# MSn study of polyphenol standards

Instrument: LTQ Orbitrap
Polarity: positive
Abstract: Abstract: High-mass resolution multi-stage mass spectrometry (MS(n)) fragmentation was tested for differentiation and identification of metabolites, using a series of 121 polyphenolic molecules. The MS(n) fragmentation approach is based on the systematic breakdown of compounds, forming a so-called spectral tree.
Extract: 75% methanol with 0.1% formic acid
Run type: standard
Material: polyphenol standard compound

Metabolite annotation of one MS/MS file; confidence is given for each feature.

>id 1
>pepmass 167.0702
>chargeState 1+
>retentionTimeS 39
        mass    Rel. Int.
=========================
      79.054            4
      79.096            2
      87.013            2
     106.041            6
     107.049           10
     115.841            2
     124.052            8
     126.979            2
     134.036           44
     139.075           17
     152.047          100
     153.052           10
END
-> Likely formula C9H10O3 ([M+H]+, ion C9H11O3+). (p = 0.95).
Chance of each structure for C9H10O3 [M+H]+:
- 3-hydroxy-2-methoxy-6-methylcyclohepta-2,4,6-trien-1-one, COc1c(O)ccc(C)cc1=O 10%
- 3-hydroxy-2-methoxy-7-methylcyclohepta-2,4,6-trien-1-one, COc1c(O)cccc(C)c1=O 8%
- 2,6-dimethoxybenzaldehyde, COc1cccc(OC)c1C=O 7%
- other 75%
Peak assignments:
- 79.054: C6H7+
- 107.049: C7H7O+
- 139.075: C8H11O2+

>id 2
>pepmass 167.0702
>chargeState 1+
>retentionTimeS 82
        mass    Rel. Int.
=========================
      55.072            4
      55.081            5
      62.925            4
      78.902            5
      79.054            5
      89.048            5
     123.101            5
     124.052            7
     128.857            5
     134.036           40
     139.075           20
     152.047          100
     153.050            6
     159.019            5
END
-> Likely formula C9H10O3 ([M+H]+, ion C9H11O3+). (p = 0.93).
Chance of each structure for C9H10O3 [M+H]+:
- 3-hydroxy-2-methoxy-6-methylcyclohepta-2,4,6-trien-1-one, COc1c(O)ccc(C)cc1=O 10%
- 3-hydroxy-2-methoxy-7-methylcyclohepta-2,4,6-trien-1-one, COc1c(O)cccc(C)c1=O 8%
- 2,6-dimethoxybenzaldehyde, COc1cccc(OC)c1C=O 7%
- other 75%
Peak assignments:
- 79.054: C6H7+
- 139.075: C8H11O2+

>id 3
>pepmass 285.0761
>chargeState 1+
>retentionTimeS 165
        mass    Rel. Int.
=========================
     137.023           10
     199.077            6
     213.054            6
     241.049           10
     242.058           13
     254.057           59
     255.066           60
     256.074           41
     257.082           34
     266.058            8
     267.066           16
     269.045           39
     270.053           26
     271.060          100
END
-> Likely formula C16H12O5 ([M+H]+, ion C16H13O5+). (p = 0.94).
Peak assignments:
- 137.023: C7H5O3+
- 199.077: C13H11O2+
- 213.054: C13H9O3+
- 241.049: C14H9O4+
- 255.066: C15H11O4+
- 257.082: C15H13O4+
- 267.066: C16H11O4+
- 269.045: C15H9O5+
- 271.060: C15H11O5+

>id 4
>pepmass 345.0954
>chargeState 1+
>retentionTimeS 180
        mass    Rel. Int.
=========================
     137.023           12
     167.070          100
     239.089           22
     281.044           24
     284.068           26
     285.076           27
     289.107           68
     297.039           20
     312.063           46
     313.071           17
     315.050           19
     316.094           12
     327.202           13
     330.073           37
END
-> Likely formula C18H16O7 ([M+H]+, ion C18H17O7+). (p = 1.00).
Peak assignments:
- 137.023: C7H5O3+
- 167.070: C9H11O3+
- 281.044: C16H9O5+
- 285.076: C16H13O5+
- 289.107: C16H17O5+
- 297.039: C16H9O6+
- 313.071: C17H13O6+
- 315.050: C16H11O7+

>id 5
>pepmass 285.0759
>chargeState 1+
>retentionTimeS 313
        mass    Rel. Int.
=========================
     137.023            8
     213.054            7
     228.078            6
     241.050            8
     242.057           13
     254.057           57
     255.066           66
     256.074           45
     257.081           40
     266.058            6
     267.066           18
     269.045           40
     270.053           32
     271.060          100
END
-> Likely formula C16H12O5 ([M+H]+, ion C16H13O5+). (p = 0.94).
Peak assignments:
- 137.023: C7H5O3+
- 213.054: C13H9O3+
- 241.050: C14H9O4+
- 255.066: C15H11O4+
- 257.081: C15H13O4+
- 267.066: C16H11O4+
- 269.045: C15H9O5+
- 271.060: C15H11O5+
